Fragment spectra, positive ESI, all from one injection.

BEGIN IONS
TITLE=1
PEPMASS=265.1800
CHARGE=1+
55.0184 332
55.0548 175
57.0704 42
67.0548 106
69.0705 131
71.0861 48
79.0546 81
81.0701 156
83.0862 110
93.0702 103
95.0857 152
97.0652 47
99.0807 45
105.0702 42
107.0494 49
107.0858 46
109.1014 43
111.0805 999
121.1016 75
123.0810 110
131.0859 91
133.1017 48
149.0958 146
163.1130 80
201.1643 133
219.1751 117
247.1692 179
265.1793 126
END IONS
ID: The ion is C16H25O3+. Observed at 4.0 min.
Assigned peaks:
- 265.1793 C16H25O3+ precursor
- 247.1692 C16H23O2+ (loss of H2O)
- 219.1751 C15H23O+ (loss of CH2O2)
- 201.1643 C15H21+ (loss of CH2O2 + H2O)
- 149.0958 C10H13O+ (loss of C6H12O2)
- 133.1017 C10H13+ (loss of C6H12O3)
- 131.0859 C10H11+ (loss of C6H14O3)
- 123.0810 C8H11O+ (loss of C8H14O2)
- 121.1016 C9H13+ (loss of C7H12O3)
- 111.0805 C7H11O+ (loss of C9H14O2)
- 109.1014 C8H13+ (loss of C8H12O3)
- 107.0858 C8H11+ (loss of C8H14O3)
- 107.0494 C7H7O+ (loss of C9H18O2)
- 105.0702 C8H9+ (loss of C8H16O3)
- 99.0807 C6H11O+ (loss of C10H14O2)
- 97.0652 C6H9O+ (loss of C10H16O2)
- 95.0857 C7H11+ (loss of C9H14O3)
- 93.0702 C7H9+ (loss of C9H16O3)
- 83.0862 C6H11+ (loss of C10H14O3)
- 81.0701 C6H9+ (loss of C10H16O3)
- 79.0546 C6H7+ (loss of C10H18O3)
- 71.0861 C5H11+ (loss of C11H14O3)
- 69.0705 C5H9+ (loss of C11H16O3)
- 67.0548 C5H7+ (loss of C11H18O3)
- 57.0704 C4H9+
- 55.0548 C4H7+
- 55.0184 C3H3O+

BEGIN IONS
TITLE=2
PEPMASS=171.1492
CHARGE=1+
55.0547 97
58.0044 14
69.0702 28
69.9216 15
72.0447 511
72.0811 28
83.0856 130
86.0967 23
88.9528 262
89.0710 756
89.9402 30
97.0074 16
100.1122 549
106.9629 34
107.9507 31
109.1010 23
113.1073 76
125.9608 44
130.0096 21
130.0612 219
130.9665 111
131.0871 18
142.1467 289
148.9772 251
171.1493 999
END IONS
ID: Likely formula C9H18N2O ([M+H]+, ion C9H19N2O+). Observed at 4.0 min.
Ranked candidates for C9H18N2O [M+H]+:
- 3-Cyclohexyl-1,1-dimethylurea, CN(C)C(=O)NC1CCCCC1 33%
- 1-Cyclohexyl-3-ethylurea, CCNC(=O)NC1CCCCC1 4%
- none of these 63%
Assigned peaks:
- 171.1493 C9H19N2O+ precursor
- 113.1073 C6H13N2+ (loss of C3H6O)
- 100.1122 C6H14N+ (loss of C3H5NO)
- 89.0710 C3H9N2O+ (loss of C6H10)
- 83.0856 C6H11+ (loss of C3H8N2O)
- 72.0447 C3H6NO+ (loss of C6H13N)
- 55.0547 C4H7+ (loss of C5H12N2O)

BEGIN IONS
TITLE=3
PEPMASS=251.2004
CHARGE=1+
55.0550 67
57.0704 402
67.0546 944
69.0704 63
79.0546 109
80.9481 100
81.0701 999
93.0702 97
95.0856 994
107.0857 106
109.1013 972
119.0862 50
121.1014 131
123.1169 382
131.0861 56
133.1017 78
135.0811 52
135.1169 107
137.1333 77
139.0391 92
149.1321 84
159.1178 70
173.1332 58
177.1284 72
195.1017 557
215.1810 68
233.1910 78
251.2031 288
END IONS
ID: The ion is C16H27O2+. Likely class: Fatty Acyls. Observed at 3.9 min.
Assigned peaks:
- 251.2031 C16H27O2+ precursor
- 233.1910 C16H25O+ (loss of H2O)
- 177.1284 C12H17O+ (loss of C4H10O)
- 173.1332 C13H17+ (loss of C3H10O2)
- 149.1321 C11H17+ (loss of C5H10O2)
- 137.1333 C10H17+ (loss of C6H10O2)
- 135.1169 C10H15+ (loss of C6H12O2)
- 135.0811 C9H11O+ (loss of C7H16O)
- 133.1017 C10H13+ (loss of C6H14O2)
- 131.0861 C10H11+ (loss of C6H16O2)
- 123.1169 C9H15+ (loss of C7H12O2)
- 121.1014 C9H13+ (loss of C7H14O2)
- 119.0862 C9H11+ (loss of C7H16O2)
- 109.1013 C8H13+ (loss of C8H14O2)
- 107.0857 C8H11+ (loss of C8H16O2)
- 95.0856 C7H11+ (loss of C9H16O2)
- 93.0702 C7H9+ (loss of C9H18O2)
- 81.0701 C6H9+ (loss of C10H18O2)
- 79.0546 C6H7+ (loss of C10H20O2)
- 69.0704 C5H9+ (loss of C11H18O2)
- 67.0546 C5H7+ (loss of C11H20O2)
- 57.0704 C4H9+ (loss of C12H18O2)
- 55.0550 C4H7+ (loss of C12H20O2)

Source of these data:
Source given for the study: environmental samples
Acquired on: Q Exactive
Preparation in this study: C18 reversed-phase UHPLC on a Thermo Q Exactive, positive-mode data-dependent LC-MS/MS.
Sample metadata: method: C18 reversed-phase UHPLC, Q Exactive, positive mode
Project: EMP 500 Metabolomics
